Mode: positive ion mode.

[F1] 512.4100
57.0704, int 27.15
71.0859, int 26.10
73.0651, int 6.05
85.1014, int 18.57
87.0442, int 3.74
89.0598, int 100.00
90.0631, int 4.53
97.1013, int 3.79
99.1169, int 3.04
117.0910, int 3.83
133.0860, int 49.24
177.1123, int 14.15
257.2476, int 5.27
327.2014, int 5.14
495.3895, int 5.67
Formula only (level 4): C33H50O3, [M+NH4]+. RT = 4.6 min.
Peak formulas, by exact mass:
  257.2476 = C16H33O2+
  85.1014 = C6H13+
  73.0651 = C4H9O+
  71.0859 = C5H11+
  57.0704 = C4H9+

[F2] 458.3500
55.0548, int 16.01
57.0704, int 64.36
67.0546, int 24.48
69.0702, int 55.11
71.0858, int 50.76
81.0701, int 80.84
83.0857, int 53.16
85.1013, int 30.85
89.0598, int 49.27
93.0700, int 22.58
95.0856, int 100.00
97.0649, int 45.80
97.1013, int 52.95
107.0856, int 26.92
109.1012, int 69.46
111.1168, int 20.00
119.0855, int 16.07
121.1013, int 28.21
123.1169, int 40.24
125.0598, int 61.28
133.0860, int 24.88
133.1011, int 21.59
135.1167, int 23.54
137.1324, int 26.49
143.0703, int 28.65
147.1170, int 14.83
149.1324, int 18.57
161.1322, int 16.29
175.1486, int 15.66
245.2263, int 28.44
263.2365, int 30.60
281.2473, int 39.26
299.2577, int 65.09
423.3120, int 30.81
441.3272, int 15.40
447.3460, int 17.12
Likely formula C25H44O6 ([M+NH4]+, ion C25H48NO6+). Confidence 0.93. RT = 4.8 min.
Peak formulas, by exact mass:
  423.3120 = C25H43O5+ (loss of H2O + NH3)
  299.2577 = C18H35O3+ (loss of C7H13NO3)
  281.2473 = C18H33O2+ (loss of C7H15NO4)
  263.2365 = C18H31O+ (loss of C7H17NO5)
  245.2263 = C18H29+
  175.1486 = C13H19+
  161.1322 = C12H17+
  149.1324 = C11H17+
  147.1170 = C11H15+
  143.0703 = C7H11O3+
  137.1324 = C10H17+
  135.1167 = C10H15+
  133.1011 = C10H13+
  125.0598 = C7H9O2+
  123.1169 = C9H15+
  119.0855 = C9H11+
  111.1168 = C8H15+
  109.1012 = C8H13+
  107.0856 = C8H11+
  97.1013 = C7H13+
  97.0649 = C6H9O+
  95.0856 = C7H11+
  93.0700 = C7H9+
  85.1013 = C6H13+
  83.0857 = C6H11+
  81.0701 = C6H9+
  71.0858 = C5H11+
  69.0702 = C5H9+
  67.0546 = C5H7+
  57.0704 = C4H9+
  55.0548 = C4H7+

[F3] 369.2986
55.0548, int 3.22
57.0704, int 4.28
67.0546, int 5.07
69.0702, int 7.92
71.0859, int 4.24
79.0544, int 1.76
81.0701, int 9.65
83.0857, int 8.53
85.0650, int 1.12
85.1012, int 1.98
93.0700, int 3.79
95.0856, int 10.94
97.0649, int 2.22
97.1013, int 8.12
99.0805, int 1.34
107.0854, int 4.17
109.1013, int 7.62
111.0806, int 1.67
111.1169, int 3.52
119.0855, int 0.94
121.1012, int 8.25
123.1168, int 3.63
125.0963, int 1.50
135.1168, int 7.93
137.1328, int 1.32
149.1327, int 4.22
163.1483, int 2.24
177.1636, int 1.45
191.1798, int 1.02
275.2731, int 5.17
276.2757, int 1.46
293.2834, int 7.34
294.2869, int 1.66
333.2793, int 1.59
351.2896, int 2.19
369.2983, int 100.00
The ion is C22H41O4+. Confidence 1.00. RT = 4.9 min.
Peak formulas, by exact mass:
  369.2983 = C22H41O4+ (precursor)
  351.2896 = C22H39O3+ (loss of H2O)
  333.2793 = C22H37O2+ (loss of 2 H2O)
  293.2834 = C20H37O+ (loss of C2H4O3)
  275.2731 = C20H35+ (loss of C2H6O4)
  191.1798 = C14H23+ (loss of C8H18O4)
  177.1636 = C13H21+ (loss of C9H20O4)
  163.1483 = C12H19+
  149.1327 = C11H17+
  137.1328 = C10H17+
  135.1168 = C10H15+
  123.1168 = C9H15+
  119.0855 = C9H11+
  111.1169 = C8H15+
  111.0806 = C7H11O+
  109.1013 = C8H13+
  107.0854 = C8H11+
  99.0805 = C6H11O+
  97.1013 = C7H13+
  97.0649 = C6H9O+
  95.0856 = C7H11+
  93.0700 = C7H9+
  85.1012 = C6H13+
  85.0650 = C5H9O+
  83.0857 = C6H11+
  81.0701 = C6H9+
  79.0544 = C6H7+
  71.0859 = C5H11+
  69.0702 = C5H9+
  67.0546 = C5H7+
  57.0704 = C4H9+
  55.0548 = C4H7+

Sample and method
Source: Homo sapiens
Mass spectrometer: Q Exactive
Time: day 5
Extract: ethanol-water (9:1)
Method: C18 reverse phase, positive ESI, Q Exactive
Material: arm skin swab
